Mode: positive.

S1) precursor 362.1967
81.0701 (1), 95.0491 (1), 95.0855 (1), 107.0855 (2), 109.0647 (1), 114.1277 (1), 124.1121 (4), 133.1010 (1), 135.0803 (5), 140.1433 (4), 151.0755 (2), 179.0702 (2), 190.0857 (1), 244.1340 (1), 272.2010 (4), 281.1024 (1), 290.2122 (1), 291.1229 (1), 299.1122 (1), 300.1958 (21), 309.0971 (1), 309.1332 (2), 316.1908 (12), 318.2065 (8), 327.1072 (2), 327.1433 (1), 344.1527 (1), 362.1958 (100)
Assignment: Fragments: 316.1908 C19H26NO3+, 300.1958 C19H26NO2+. Likely formula C20H27NO5 ([M+H]+, ion C20H28NO5+). Estimated probability 0.72. Eluted at 265 s.

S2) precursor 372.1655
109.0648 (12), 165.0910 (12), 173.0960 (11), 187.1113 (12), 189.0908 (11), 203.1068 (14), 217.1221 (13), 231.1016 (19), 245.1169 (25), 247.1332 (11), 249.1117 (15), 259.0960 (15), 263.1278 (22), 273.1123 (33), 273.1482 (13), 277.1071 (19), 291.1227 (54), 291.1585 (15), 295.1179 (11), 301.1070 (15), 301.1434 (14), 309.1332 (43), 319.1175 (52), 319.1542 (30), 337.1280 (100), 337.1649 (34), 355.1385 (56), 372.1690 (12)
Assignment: Assigned ions: 355.1385 C17H23O8+, 337.1280 C17H21O7+, 291.1227 C16H19O5+. Likely formula C17H22O8 ([M+NH4]+, ion C17H26NO8+). Estimated probability 0.97. Eluted at 269 s.

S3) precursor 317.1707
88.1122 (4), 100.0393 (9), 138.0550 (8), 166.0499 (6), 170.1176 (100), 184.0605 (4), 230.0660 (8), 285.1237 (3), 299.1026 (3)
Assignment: Main product ions: 230.0660 C9H12NO6+, 170.1176 C9H16NO2+, 166.0499 C8H8NO3+, 138.0550 C7H8NO2+, 100.0393 C4H6NO2+. Likely formula C14H24N2O6 ([M+H]+, ion C14H25N2O6+). Likely class: Carboxylic acids and derivatives. Estimated probability 0.99. Eluted at 268 s.

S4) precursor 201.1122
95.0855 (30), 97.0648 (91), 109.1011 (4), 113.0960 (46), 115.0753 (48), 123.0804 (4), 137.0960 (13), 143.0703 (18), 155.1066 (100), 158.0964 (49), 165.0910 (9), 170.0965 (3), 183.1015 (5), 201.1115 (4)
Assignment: Assigned ions: 155.1066 C9H15O2+, 143.0703 C7H11O3+, 115.0753 C6H11O2+, 113.0960 C7H13O+, 97.0648 C6H9O+, 95.0855 C7H11+. Composition C10H17O4+; not identified further. May be an in-source fragment. Estimated probability 0.99. Eluted at 265 s.

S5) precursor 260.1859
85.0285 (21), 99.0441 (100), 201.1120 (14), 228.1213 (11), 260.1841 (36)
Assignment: Fragment formulas: 201.1120 C10H17O4+, 99.0441 C5H7O2+, 85.0285 C4H5O2+. Composition C13H26NO4+; not identified further. Estimated probability 0.98. Eluted at 269 s.
Possible structures for C13H26NO4 [M]+ (probability): [4-carboxy-3-(3-methylbutanoyloxy)butyl]-trimethylazanium, CC(C)CC(=O)OC(CC[N+](C)(C)C)CC(=O)O, p=5%; (4-carboxy-3-pentanoyloxybutyl)-trimethylazanium, CCCCC(=O)OC(CC[N+](C)(C)C)CC(=O)O, p=3%; COC(=O)CC(C[N+](C)(C)C)OC(=O)CC(C)C (in silico), p=3%; not listed, p=89%

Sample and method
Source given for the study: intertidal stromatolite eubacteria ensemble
Instrument: Q Exactive
Setting: marine water
Extract: methanol (100%)
Material: pool water (dissolved organic matter)
Method: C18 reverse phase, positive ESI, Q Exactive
Site: S9
Data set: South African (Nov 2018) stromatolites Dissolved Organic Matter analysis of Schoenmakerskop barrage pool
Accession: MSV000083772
